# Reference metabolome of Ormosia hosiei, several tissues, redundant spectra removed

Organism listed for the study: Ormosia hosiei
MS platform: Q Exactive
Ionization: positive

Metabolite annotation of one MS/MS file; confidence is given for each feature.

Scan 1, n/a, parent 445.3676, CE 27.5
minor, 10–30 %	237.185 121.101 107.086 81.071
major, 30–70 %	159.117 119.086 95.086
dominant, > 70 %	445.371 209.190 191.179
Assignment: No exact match. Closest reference: Protopanaxadiol, CC(C)=CCCC(C)(O)C1CCC2(C)C1C(O)CC1C3(C)CCC(O)C(C)(C)C3CCC12C ([M+H-H2O]+ 443.3884), shifted by +1.9793 (+O -CH2). (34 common, 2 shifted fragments) That gives C29H49O3+. Treat the relationship as a lead only.
Peaks:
- 81.071 C6H9+
- 95.086 C7H11+
- 107.086 C8H11+
- 119.086 C9H11+
- 121.101 C9H13+
- 159.117 C12H15+
- 191.179 C14H23+
- 445.371 C29H49O3+ precursor

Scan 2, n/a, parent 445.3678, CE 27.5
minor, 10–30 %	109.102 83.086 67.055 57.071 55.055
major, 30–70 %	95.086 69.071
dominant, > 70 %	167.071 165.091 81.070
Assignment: Composition C29H49O3+; not identified further.
Peaks:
- 55.055 C4H7+
- 57.071 C4H9+
- 67.055 C5H7+
- 69.071 C5H9+
- 81.070 C6H9+
- 83.086 C6H11+
- 95.086 C7H11+
- 109.102 C8H13+
- 165.091 C10H13O2+
- 167.071 C9H11O3+

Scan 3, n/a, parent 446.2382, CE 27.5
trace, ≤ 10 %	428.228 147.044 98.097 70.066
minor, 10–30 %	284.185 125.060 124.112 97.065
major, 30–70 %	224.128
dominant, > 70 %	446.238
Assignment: Tentative composition C21H36NO9+.
Peaks:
- 70.066 C4H8N+
- 97.065 C6H9O+
- 98.097 C6H12N+
- 124.112 C8H14N+
- 125.060 C7H9O2+
- 147.044 C9H7O2+
- 224.128 C12H18NO3+
- 284.185 C15H26NO4+
- 428.228 C21H34NO8+
- 446.238 C21H36NO9+ precursor

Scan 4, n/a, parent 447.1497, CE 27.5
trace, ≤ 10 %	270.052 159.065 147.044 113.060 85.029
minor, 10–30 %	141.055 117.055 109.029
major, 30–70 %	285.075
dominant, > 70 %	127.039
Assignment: C19H27O12+; most likely C19H26O12 as [M+H]+. No structure assigned.
Structure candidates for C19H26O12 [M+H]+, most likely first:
- COC(=O)CC(C)(O)CC(=O)OCC1OC(Oc2c(C)occc2=O)C(O)C(O)C1O (in silico), p=0.15
- none of these, p=0.85
Peaks:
- 85.029 C4H5O2+
- 109.029 C6H5O2+
- 113.060 C6H9O2+
- 117.055 C5H9O3+
- 127.039 C6H7O3+
- 141.055 C7H9O3+
- 147.044 C9H7O2+
- 159.065 C7H11O4+
- 285.075 C16H13O5+

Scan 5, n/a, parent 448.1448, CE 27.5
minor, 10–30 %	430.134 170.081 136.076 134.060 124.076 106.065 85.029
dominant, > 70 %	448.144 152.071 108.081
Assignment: Level 4: C18H26NO12+.
Peaks:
- 85.029 C4H5O2+
- 106.065 C7H8N+
- 108.081 C7H10N+
- 124.076 C7H10NO+
- 134.060 C8H8NO+
- 136.076 C8H10NO+
- 152.071 C8H10NO2+
- 170.081 C8H12NO3+
- 430.134 C18H24NO11+
- 448.144 C18H26NO12+ precursor
